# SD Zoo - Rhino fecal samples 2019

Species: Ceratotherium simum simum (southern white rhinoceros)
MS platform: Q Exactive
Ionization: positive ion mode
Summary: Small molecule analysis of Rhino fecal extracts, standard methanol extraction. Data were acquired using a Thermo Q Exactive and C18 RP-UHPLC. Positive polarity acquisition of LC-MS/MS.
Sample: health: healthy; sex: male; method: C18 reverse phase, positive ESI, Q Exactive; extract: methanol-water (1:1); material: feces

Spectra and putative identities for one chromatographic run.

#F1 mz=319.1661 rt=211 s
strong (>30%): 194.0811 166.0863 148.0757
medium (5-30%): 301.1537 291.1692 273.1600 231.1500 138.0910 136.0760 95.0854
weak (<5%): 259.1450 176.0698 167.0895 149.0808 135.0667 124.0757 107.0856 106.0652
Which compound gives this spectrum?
Likely formula C17H22N2O4 ([M+H]+, ion C17H23N2O4+).
Assigned peaks: 95.0854 C7H11+; 124.0757 C7H10NO+; 136.0760 C8H10NO+; 138.0910 C8H12NO+; 148.0757 C9H10NO+; 166.0863 C9H12NO2+; 194.0811 C10H12NO3+; 231.1500 C14H19N2O+ loss of C3H4O3; 273.1600 C16H21N2O2+ loss of CH2O2

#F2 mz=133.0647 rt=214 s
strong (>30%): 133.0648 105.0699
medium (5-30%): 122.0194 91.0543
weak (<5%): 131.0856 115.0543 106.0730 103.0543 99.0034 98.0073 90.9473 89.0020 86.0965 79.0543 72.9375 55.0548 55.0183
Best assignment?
Composition C9H9O+; not identified further.
Assigned peaks: 79.0543 C6H7+ loss of C3H2O; 91.0543 C7H7+ loss of C2H2O; 105.0699 C8H9+ loss of CO; 133.0648 C9H9O+ precursor

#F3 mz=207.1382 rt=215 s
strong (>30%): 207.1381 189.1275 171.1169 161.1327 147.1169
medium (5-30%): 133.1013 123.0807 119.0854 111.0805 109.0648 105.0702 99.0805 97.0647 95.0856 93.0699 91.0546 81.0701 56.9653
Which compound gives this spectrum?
Composition C13H19O2+; not identified further.
Assigned peaks: 81.0701 C6H9+; 91.0546 C7H7+; 93.0699 C7H9+; 95.0856 C7H11+; 97.0647 C6H9O+; 99.0805 C6H11O+; 105.0702 C8H9+; 109.0648 C7H9O+ loss of C6H10O; 111.0805 C7H11O+ loss of C6H8O; 119.0854 C9H11+ loss of C4H8O2; 123.0807 C8H11O+ loss of C5H8O; 133.1013 C10H13+ loss of C3H6O2; 147.1169 C11H15+ loss of C2H4O2; 161.1327 C12H17+ loss of CH2O2; 171.1169 C13H15+ loss of 2 H2O; 189.1275 C13H17O+ loss of H2O; 207.1381 C13H19O2+ precursor

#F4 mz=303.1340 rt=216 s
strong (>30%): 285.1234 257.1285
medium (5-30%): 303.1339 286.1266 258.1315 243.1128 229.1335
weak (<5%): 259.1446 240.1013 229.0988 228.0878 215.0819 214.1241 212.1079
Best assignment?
Likely formula C16H18N2O4 ([M+H]+, ion C16H19N2O4+).
Assigned peaks: 212.1079 C14H14NO+ loss of C2H5NO3; 215.0819 C12H11N2O2+ loss of C4H8O2; 229.1335 C14H17N2O+ loss of C2H2O3; 243.1128 C14H15N2O2+ loss of C2H4O2; 257.1285 C15H17N2O2+ loss of CH2O2; 285.1234 C16H17N2O3+ loss of H2O; 303.1339 C16H19N2O4+ precursor
Ranked candidates for C16H18N2O4 [M+H]+: C=CC1=C(C)C(=CC2=C(C)C(CCC(=O)O)C(=O)N2)NC1=O 0.38; C=CC1=C(C)C(=O)NC1=CC1=C(C)C(CCC(=O)O)C(=O)N1 0.35; something else 0.27

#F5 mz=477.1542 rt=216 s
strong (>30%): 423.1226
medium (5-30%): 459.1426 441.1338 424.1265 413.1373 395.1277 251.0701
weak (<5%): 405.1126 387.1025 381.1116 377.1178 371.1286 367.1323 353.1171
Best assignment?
Composition C27H25O8+; not identified further.
Assigned peaks: 251.0701 C16H11O3+; 381.1116 C25H17O4+ loss of C2H8O4; 395.1277 C26H19O4+ loss of CH6O4; 413.1373 C26H21O5+ loss of CH2O2 + H2O; 423.1226 C27H19O5+ loss of 3 H2O; 441.1338 C27H21O6+ loss of 2 H2O; 459.1426 C27H23O7+ loss of H2O

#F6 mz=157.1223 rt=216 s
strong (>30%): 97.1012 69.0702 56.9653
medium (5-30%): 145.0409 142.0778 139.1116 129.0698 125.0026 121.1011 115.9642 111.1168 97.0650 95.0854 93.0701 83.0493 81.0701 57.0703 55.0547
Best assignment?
Likely formula C9H16O2 ([M+H]+, ion C9H17O2+).
Assigned peaks: 55.0547 C4H7+; 57.0703 C4H9+; 69.0702 C5H9+ loss of C4H8O2; 81.0701 C6H9+ loss of C3H8O2; 83.0493 C5H7O+ loss of C4H10O; 93.0701 C7H9+ loss of C2H8O2; 95.0854 C7H11+ loss of C2H6O2; 97.0650 C6H9O+ loss of C3H8O; 97.1012 C7H13+ loss of C2H4O2; 111.1168 C8H15+ loss of CH2O2; 121.1011 C9H13+ loss of 2 H2O; 139.1116 C9H15O+ loss of H2O

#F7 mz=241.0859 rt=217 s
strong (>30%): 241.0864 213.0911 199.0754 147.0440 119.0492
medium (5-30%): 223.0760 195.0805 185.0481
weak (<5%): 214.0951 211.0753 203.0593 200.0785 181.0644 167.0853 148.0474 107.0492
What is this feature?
Level 3: related to the [M+H]+ ion of a known compound, O=C1CCc2ccc(O)cc2O1, with +C6H4 (+76.0313 Da). Likely C15H12O3, observed as [M+H]+. Treat the relationship as a lead only.
Assigned peaks: 119.0492 C8H7O+; 147.0440 C9H7O2+ loss of C6H6O; 195.0805 C14H11O+ loss of CH2O2; 199.0754 C13H11O2+ loss of C2H2O; 213.0911 C14H13O2+ loss of CO; 223.0760 C15H11O2+ loss of H2O; 241.0864 C15H13O3+ precursor

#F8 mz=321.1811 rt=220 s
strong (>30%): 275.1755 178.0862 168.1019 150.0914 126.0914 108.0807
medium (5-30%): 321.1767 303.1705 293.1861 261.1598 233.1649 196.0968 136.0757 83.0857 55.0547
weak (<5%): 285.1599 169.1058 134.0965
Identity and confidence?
Likely formula C17H24N2O4 ([M+H]+, ion C17H25N2O4+).
Assigned peaks: 55.0547 C4H7+; 83.0857 C6H11+; 108.0807 C7H10N+; 126.0914 C7H12NO+; 136.0757 C8H10NO+; 150.0914 C9H12NO+; 168.1019 C9H14NO2+; 178.0862 C10H12NO2+; 196.0968 C10H14NO3+; 233.1649 C14H21N2O+ loss of C3H4O3; 261.1598 C15H21N2O2+ loss of C2H4O2; 275.1755 C16H23N2O2+ loss of CH2O2; 293.1861 C16H25N2O3+ loss of CO; 303.1705 C17H23N2O3+ loss of H2O

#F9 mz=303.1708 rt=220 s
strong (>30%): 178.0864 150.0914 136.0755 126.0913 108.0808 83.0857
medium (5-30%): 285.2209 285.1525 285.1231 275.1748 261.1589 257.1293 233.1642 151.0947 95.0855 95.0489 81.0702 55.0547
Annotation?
Composition C17H23N2O3+; not identified further.
Assigned peaks: 55.0547 C4H7+; 81.0702 C6H9+; 83.0857 C6H11+; 95.0489 C6H7O+; 95.0855 C7H11+; 108.0808 C7H10N+; 126.0913 C7H12NO+; 136.0755 C8H10NO+; 150.0914 C9H12NO+; 178.0864 C10H12NO2+; 233.1642 C14H21N2O+ loss of C3H2O2; 257.1293 C15H17N2O2+ loss of C2H6O; 261.1589 C15H21N2O2+ loss of C2H2O; 275.1748 C16H23N2O2+ loss of CO

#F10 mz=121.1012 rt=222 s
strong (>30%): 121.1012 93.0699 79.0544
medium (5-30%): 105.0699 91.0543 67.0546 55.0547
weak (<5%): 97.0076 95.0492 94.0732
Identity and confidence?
Composition C9H13+; not identified further.
Assigned peaks: 55.0547 C4H7+ loss of C5H6; 67.0546 C5H7+ loss of C4H6; 79.0544 C6H7+ loss of C3H6; 91.0543 C7H7+ loss of C2H6; 93.0699 C7H9+ loss of C2H4; 105.0699 C8H9+ loss of CH4; 121.1012 C9H13+ precursor

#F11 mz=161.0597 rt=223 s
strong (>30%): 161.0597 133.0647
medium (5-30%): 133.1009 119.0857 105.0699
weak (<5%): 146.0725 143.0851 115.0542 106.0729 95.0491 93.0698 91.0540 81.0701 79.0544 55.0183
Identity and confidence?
Composition C10H9O2+; not identified further.
Assigned peaks: 79.0544 C6H7+ loss of C4H2O2; 91.0540 C7H7+ loss of C3H2O2; 105.0699 C8H9+ loss of C2O2; 115.0542 C9H7+ loss of CH2O2; 133.0647 C9H9O+ loss of CO; 161.0597 C10H9O2+ precursor

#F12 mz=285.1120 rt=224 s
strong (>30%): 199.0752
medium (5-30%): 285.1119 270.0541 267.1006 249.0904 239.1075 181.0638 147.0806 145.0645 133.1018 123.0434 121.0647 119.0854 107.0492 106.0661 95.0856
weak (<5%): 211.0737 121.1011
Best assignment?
Likely formula C17H16O4 ([M+H]+, ion C17H17O4+).
Assigned peaks: 95.0856 C7H11+; 107.0492 C7H7O+; 119.0854 C9H11+; 121.0647 C8H9O+; 121.1011 C9H13+; 123.0434 C7H7O2+; 133.1018 C10H13+; 145.0645 C10H9O+; 147.0806 C10H11O+; 181.0638 C13H9O+; 199.0752 C13H11O2+ loss of C4H6O2; 239.1075 C16H15O2+ loss of CH2O2; 249.0904 C17H13O2+ loss of 2 H2O; 285.1119 C17H17O4+ precursor

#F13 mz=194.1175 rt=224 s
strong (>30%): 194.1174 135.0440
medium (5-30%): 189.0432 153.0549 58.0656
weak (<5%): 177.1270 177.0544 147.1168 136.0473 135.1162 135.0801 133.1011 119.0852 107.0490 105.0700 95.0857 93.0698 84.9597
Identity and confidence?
Composition C11H16NO2+; not identified further.
Assigned peaks: 58.0656 C3H8N+; 93.0698 C7H9+; 95.0857 C7H11+ loss of C4H5NO2; 105.0700 C8H9+ loss of C3H7NO2; 107.0490 C7H7O+ loss of C4H9NO; 119.0852 C9H11+ loss of C2H5NO2; 133.1011 C10H13+ loss of CH3NO2; 135.0440 C8H7O2+ loss of C3H9N; 135.0801 C9H11O+ loss of C2H5NO; 135.1162 C10H15+ loss of CHNO2; 194.1174 C11H16NO2+ precursor
Ranked candidates for C11H16NO2 [M]+: (4-carboxyphenyl)methyl-trimethylazanium, C[N+](C)(C)Cc1ccc(C(=O)O)cc1 0.30; something else 0.70

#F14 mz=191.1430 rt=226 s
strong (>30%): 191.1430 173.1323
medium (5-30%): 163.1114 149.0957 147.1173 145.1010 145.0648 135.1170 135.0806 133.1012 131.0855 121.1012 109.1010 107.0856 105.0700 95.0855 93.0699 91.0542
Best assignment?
Composition C13H19O+; not identified further.
Assigned peaks: 91.0542 C7H7+; 93.0699 C7H9+ loss of C6H10O; 95.0855 C7H11+ loss of C6H8O; 105.0700 C8H9+ loss of C5H10O; 107.0856 C8H11+ loss of C5H8O; 109.1010 C8H13+ loss of C5H6O; 121.1012 C9H13+ loss of C4H6O; 131.0855 C10H11+ loss of C3H8O; 133.1012 C10H13+ loss of C3H6O; 135.0806 C9H11O+ loss of C4H8; 135.1170 C10H15+ loss of C3H4O; 145.1010 C11H13+ loss of C2H6O; 147.1173 C11H15+ loss of C2H4O; 149.0957 C10H13O+ loss of C3H6; 163.1114 C11H15O+ loss of C2H4; 173.1323 C13H17+ loss of H2O; 191.1430 C13H19O+ precursor
Ranked candidates for C13H18O [M+H]+: 4-(2,6,6-trimethylcyclohex-2-en-1-ylidene)but-3-en-2-one, CC(=O)C=C=C1C(C)=CCCC1(C)C 0.25; 4-(6,6-dimethyl-2-bicyclo[3.1.1]hept-2-enyl)but-3-en-2-one, CC(=O)C=CC1=CCC2CC1C2(C)C 0.07; 6,10-dimethylundeca-3,5,7,9-tetraen-2-one, CC(=O)C=CC=C(C)C=CC=C(C)C 0.04; CC(=O)C=CC1=C(C)CC2C1C2(C)C 0.04; something else 0.60

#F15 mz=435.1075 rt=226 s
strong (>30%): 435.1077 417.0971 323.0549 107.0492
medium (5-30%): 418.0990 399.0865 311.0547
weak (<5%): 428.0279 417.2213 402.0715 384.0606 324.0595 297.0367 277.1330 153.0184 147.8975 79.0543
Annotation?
Composition C24H19O8+; not identified further.
Assigned peaks: 107.0492 C7H7O+; 311.0547 C17H11O6+; 323.0549 C18H11O6+; 399.0865 C24H15O6+ loss of 2 H2O; 417.0971 C24H17O7+ loss of H2O; 435.1077 C24H19O8+ precursor

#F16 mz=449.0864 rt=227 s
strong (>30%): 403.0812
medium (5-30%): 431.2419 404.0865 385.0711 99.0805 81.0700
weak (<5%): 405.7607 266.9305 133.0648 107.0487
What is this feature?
Composition C24H17O9+; not identified further.
Assigned peaks: 385.0711 C23H13O6+ loss of CH2O2 + H2O; 403.0812 C23H15O7+ loss of CH2O2

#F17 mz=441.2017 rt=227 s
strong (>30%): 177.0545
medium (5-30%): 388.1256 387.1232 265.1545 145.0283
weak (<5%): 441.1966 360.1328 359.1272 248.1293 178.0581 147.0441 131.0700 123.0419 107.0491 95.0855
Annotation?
Likely formula C24H28N2O6 ([M+H]+, ion C24H29N2O6+).
Assigned peaks: 145.0283 C9H5O2+; 177.0545 C10H9O3+; 265.1545 C14H21N2O3+
Ranked candidates for C24H28N2O6 [M+H]+: Diferuloyl putrescine, COc1cc(C=CC(=O)NCCCCNC(=O)C=Cc2ccc(O)c(OC)c2)ccc1O 0.30; COc1cc(C=CC(=O)N(CCCCN)C(=O)C=Cc2ccc(O)c(OC)c2)ccc1O 0.03; COc1cc(C=CC(=O)NCCC(O)CCNC(=O)C=Cc2ccc(O)cc2)ccc1O 0.03; something else 0.64

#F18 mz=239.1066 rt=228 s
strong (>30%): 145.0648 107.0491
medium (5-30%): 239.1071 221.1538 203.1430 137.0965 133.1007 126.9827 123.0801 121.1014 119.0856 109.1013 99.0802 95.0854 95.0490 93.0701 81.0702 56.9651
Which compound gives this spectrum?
Composition C16H15O2+; not identified further.
Assigned peaks: 81.0702 C6H9+; 93.0701 C7H9+; 95.0490 C6H7O+; 107.0491 C7H7O+; 119.0856 C9H11+; 123.0801 C8H11O+; 145.0648 C10H9O+ loss of C6H6O; 239.1071 C16H15O2+ precursor

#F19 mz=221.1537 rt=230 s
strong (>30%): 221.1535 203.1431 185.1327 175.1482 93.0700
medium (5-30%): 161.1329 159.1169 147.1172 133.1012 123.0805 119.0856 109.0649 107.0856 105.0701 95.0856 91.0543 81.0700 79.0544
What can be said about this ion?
Composition C14H21O2+; not identified further.
Assigned peaks: 79.0544 C6H7+; 81.0700 C6H9+; 91.0543 C7H7+; 93.0700 C7H9+; 95.0856 C7H11+; 105.0701 C8H9+; 107.0856 C8H11+; 109.0649 C7H9O+; 119.0856 C9H11+; 123.0805 C8H11O+ loss of C6H10O; 133.1012 C10H13+ loss of C4H8O2; 147.1172 C11H15+ loss of C3H6O2; 159.1169 C12H15+ loss of C2H6O2; 161.1329 C12H17+ loss of C2H4O2; 175.1482 C13H19+ loss of CH2O2; 185.1327 C14H17+ loss of 2 H2O; 203.1431 C14H19O+ loss of H2O; 221.1535 C14H21O2+ precursor

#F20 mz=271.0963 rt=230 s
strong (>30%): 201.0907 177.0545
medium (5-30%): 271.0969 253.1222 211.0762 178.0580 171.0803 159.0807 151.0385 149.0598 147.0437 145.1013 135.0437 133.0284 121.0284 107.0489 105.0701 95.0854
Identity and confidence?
Likely formula C16H14O4 ([M+H]+, ion C16H15O4+).
Assigned peaks: 105.0701 C8H9+; 107.0489 C7H7O+; 121.0284 C7H5O2+; 133.0284 C8H5O2+; 135.0437 C8H7O2+; 147.0437 C9H7O2+; 149.0598 C9H9O2+; 151.0385 C8H7O3+; 159.0807 C11H11O+; 171.0803 C12H11O+; 177.0545 C10H9O3+ loss of C6H6O; 201.0907 C13H13O2+ loss of C3H2O2; 211.0762 C14H11O2+ loss of C2H4O2; 271.0969 C16H15O4+ precursor

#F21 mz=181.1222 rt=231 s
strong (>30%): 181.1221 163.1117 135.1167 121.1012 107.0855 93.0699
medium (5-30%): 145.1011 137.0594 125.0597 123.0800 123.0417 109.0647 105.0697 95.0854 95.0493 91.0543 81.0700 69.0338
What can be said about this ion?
Formula C11H16O2, ion [M+H]+. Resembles Dihydroactinidiolide (CC1(C)CCCC2(C)OC(=O)C=C12) but not peak for peak; possibly an isomer.
Assigned peaks: 69.0338 C4H5O+; 81.0700 C6H9+; 91.0543 C7H7+ loss of C4H10O2; 93.0699 C7H9+ loss of C4H8O2; 95.0854 C7H11+ loss of C4H6O2; 105.0697 C8H9+ loss of C3H8O2; 107.0855 C8H11+ loss of C3H6O2; 121.1012 C9H13+ loss of C2H4O2; 123.0800 C8H11O+ loss of C3H6O; 125.0597 C7H9O2+ loss of C4H8; 135.1167 C10H15+ loss of CH2O2; 145.1011 C11H13+ loss of 2 H2O; 163.1117 C11H15O+ loss of H2O; 181.1221 C11H17O2+ precursor

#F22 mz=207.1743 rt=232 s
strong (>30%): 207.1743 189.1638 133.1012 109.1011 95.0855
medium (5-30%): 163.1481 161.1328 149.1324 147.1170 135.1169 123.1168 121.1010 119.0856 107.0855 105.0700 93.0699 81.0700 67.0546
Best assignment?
Composition C14H23O+; not identified further.
Assigned peaks: 67.0546 C5H7+; 81.0700 C6H9+; 93.0699 C7H9+; 95.0855 C7H11+; 105.0700 C8H9+; 107.0855 C8H11+; 109.1011 C8H13+ loss of C6H10O; 119.0856 C9H11+ loss of C5H12O; 121.1010 C9H13+ loss of C5H10O; 123.1168 C9H15+ loss of C5H8O; 133.1012 C10H13+ loss of C4H10O; 135.1169 C10H15+ loss of C4H8O; 147.1170 C11H15+ loss of C3H8O; 149.1324 C11H17+ loss of C3H6O; 161.1328 C12H17+ loss of C2H6O; 163.1481 C12H19+ loss of C2H4O; 189.1638 C14H21+ loss of H2O; 207.1743 C14H23O+ precursor

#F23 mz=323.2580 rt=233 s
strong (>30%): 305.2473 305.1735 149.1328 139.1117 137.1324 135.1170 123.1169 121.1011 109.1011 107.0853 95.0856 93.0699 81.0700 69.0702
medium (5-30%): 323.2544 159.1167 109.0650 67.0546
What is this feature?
Composition C20H35O3+; not identified further.
Assigned peaks: 67.0546 C5H7+; 69.0702 C5H9+; 81.0700 C6H9+; 93.0699 C7H9+; 95.0856 C7H11+; 107.0853 C8H11+; 109.0650 C7H9O+; 109.1011 C8H13+; 121.1011 C9H13+; 123.1169 C9H15+; 135.1170 C10H15+; 137.1324 C10H17+; 139.1117 C9H15O+; 149.1328 C11H17+; 159.1167 C12H15+; 305.2473 C20H33O2+ loss of H2O; 323.2544 C20H35O3+ precursor

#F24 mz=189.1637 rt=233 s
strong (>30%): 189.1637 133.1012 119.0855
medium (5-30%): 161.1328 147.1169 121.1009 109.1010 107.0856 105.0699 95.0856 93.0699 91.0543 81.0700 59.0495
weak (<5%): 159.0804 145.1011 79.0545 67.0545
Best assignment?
Composition C14H21+; not identified further. Co-elutes with F22, which gives this ion as a fragment: possibly formed in the source.
Assigned peaks: 67.0545 C5H7+; 79.0545 C6H7+; 81.0700 C6H9+; 91.0543 C7H7+ loss of C7H14; 93.0699 C7H9+ loss of C7H12; 95.0856 C7H11+ loss of C7H10; 105.0699 C8H9+ loss of C6H12; 107.0856 C8H11+ loss of C6H10; 109.1010 C8H13+ loss of C6H8; 119.0855 C9H11+ loss of C5H10; 121.1009 C9H13+ loss of C5H8; 133.1012 C10H13+ loss of C4H8; 145.1011 C11H13+ loss of C3H8; 147.1169 C11H15+ loss of C3H6; 161.1328 C12H17+ loss of C2H4; 189.1637 C14H21+ precursor

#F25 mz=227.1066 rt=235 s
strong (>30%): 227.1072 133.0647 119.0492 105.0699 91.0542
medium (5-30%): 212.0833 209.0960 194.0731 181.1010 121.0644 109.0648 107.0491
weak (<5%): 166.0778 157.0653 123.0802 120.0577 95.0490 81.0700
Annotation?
Composition C15H15O2+; not identified further.
Assigned peaks: 91.0542 C7H7+; 105.0699 C8H9+; 107.0491 C7H7O+; 109.0648 C7H9O+; 119.0492 C8H7O+; 121.0644 C8H9O+; 133.0647 C9H9O+ loss of C6H6O; 181.1010 C14H13+ loss of CH2O2; 209.0960 C15H13O+ loss of H2O; 227.1072 C15H15O2+ precursor

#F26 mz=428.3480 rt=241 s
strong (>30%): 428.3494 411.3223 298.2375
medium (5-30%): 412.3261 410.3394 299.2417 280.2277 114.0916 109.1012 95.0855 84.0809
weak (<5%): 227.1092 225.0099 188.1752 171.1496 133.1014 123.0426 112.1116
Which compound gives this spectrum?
Likely formula C23H45N3O4 ([M+H]+, ion C23H46N3O4+).
Assigned peaks: 84.0809 C5H10N+; 95.0855 C7H11+; 109.1012 C8H13+; 112.1116 C7H14N+; 114.0916 C6H12NO+; 171.1496 C9H19N2O+; 188.1752 C9H22N3O+; 280.2277 C17H30NO2+; 298.2375 C17H32NO3+; 411.3223 C23H43N2O4+ loss of NH3; 428.3494 C23H46N3O4+ precursor
Ranked candidates for C23H45N3O4 [M+H]+: CC(=O)NCCCCNCCCNC(=O)CCCCCCCCCCCCC(=O)O (in silico) 0.20; CC(=O)NCCCNCCCCNC(=O)CCCCCCCCCCCCC(=O)O (in silico) 0.04; something else 0.76

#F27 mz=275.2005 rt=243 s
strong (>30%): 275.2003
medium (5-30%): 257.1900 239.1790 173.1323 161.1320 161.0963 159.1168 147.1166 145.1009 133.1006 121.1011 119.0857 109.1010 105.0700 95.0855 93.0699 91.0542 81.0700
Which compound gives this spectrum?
Composition C18H27O2+; not identified further.
Assigned peaks: 81.0700 C6H9+; 91.0542 C7H7+; 93.0699 C7H9+; 95.0855 C7H11+; 105.0700 C8H9+; 109.1010 C8H13+; 119.0857 C9H11+; 121.1011 C9H13+; 133.1006 C10H13+; 145.1009 C11H13+; 147.1166 C11H15+; 159.1168 C12H15+; 161.0963 C11H13O+; 161.1320 C12H17+; 173.1323 C13H17+; 239.1790 C18H23+ loss of 2 H2O; 257.1900 C18H25O+ loss of H2O; 275.2003 C18H27O2+ precursor

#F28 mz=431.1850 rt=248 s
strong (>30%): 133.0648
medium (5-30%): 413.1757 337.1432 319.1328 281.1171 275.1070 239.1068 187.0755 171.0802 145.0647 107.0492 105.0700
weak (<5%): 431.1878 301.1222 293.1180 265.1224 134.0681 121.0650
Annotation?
Composition C27H27O5+; not identified further.
Assigned peaks: 105.0700 C8H9+; 107.0492 C7H7O+; 121.0650 C8H9O+; 133.0648 C9H9O+; 145.0647 C10H9O+; 171.0802 C12H11O+; 187.0755 C12H11O2+; 239.1068 C16H15O2+; 275.1070 C19H15O2+; 281.1171 C18H17O3+; 301.1222 C21H17O2+; 319.1328 C21H19O3+; 337.1432 C21H21O4+ loss of C6H6O; 413.1757 C27H25O4+ loss of H2O; 431.1878 C27H27O5+ precursor

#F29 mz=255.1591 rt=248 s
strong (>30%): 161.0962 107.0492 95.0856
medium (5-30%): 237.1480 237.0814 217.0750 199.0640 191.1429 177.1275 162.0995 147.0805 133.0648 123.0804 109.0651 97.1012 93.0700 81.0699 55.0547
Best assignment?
Composition C14H23O4+; not identified further.
Assigned peaks: 55.0547 C4H7+; 81.0699 C6H9+; 93.0700 C7H9+; 95.0856 C7H11+; 97.1012 C7H13+; 107.0492 C7H7O+; 109.0651 C7H9O+; 123.0804 C8H11O+; 133.0648 C9H9O+; 161.0962 C11H13O+ loss of C3H10O3; 177.1275 C12H17O+ loss of C2H6O3; 191.1429 C13H19O+ loss of CH2O2 + H2O; 237.1480 C14H21O3+ loss of H2O
